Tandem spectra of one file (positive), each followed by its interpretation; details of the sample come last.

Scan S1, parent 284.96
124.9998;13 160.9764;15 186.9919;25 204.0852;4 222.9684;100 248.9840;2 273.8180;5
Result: Putatively Tris(2-chloroethyl) phosphate (C6H12Cl3O4P, [M+H]+): O=P(OCCCl)(OCCCl)OCCCl. Compound class: Organic acids and derivatives / Organic phosphoric acids and derivatives. RT = 12 s.
Annotated peaks: m/z 248.9840 C6H12Cl2O4P+

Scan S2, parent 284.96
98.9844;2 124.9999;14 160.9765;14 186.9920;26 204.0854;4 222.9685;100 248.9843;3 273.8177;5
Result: Tris(2-chloroethyl) phosphate, C6H12Cl3O4P, [M+H]+, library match (level 2). SMILES O=P(OCCCl)(OCCCl)OCCCl. (Organic acids and derivatives > Organic phosphoric acids and derivatives). RT = 55 s.
Annotated peaks: m/z 248.9843 C6H12Cl2O4P+

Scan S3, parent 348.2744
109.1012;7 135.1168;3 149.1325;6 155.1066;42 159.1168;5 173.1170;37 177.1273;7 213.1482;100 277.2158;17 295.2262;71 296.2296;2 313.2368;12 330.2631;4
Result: Tentative: FA 18:1;O3 (C18H34O5, [M+NH4]+). Compound class: fatty acid. RT = 840 s.
Annotated peaks: m/z 109.1012 C8H13+; m/z 135.1168 C10H15+; m/z 149.1325 C11H17+; m/z 155.1066 C9H15O2+; m/z 159.1168 C12H15+; m/z 173.1170 C9H17O3+; m/z 177.1273 C12H17O+; m/z 277.2158 C18H29O2+; m/z 295.2262 C18H31O3+; m/z 313.2368 C18H33O4+

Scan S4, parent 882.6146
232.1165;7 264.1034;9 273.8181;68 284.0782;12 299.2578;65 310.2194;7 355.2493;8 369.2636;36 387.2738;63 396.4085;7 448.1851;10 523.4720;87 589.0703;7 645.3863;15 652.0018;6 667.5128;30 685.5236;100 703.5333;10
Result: DGDG 15:0_15:0, C45H84O15, [M+NH4]+; digalactosyldiacylglycerol by its class-specific fragments. RT = 1666 s.
Annotated peaks: m/z 299.2578 C18H35O3+; m/z 369.2636 C21H37O5+; m/z 387.2738 C21H39O6+; m/z 523.4720 C33H63O4+; m/z 685.5236 C39H73O9+; m/z 703.5333 C39H75O10+

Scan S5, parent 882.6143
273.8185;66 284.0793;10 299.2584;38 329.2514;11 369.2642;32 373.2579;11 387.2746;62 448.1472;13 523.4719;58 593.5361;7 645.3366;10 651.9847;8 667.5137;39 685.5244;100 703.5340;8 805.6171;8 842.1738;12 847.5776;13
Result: Level 3: DGDG 15:0_15:0 | C45H84O15 | [M+NH4]+. RT = 1762 s.
Annotated peaks: m/z 299.2584 C18H35O3+; m/z 369.2642 C21H37O5+; m/z 373.2579 C20H37O6+; m/z 387.2746 C21H39O6+; m/z 523.4719 C33H63O4+; m/z 685.5244 C39H73O9+; m/z 703.5340 C39H75O10+; m/z 847.5776 C45H83O14+

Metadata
Study organism: Bacteria
Mass spectrometer: LTQ Orbitrap
Preparation in this study: Strains fermented 1 week in ISP-2 with sea salt and HP-20 resin at 25 C; cells and resin extracted twice with ethyl acetate; LTQ Orbitrap, positive mode, processed in MZmine.
Strain: isolate KP126
Material: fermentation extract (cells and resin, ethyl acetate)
Medium: ISP-2 broth with sea salt
Method: LTQ Orbitrap positive mode
Title: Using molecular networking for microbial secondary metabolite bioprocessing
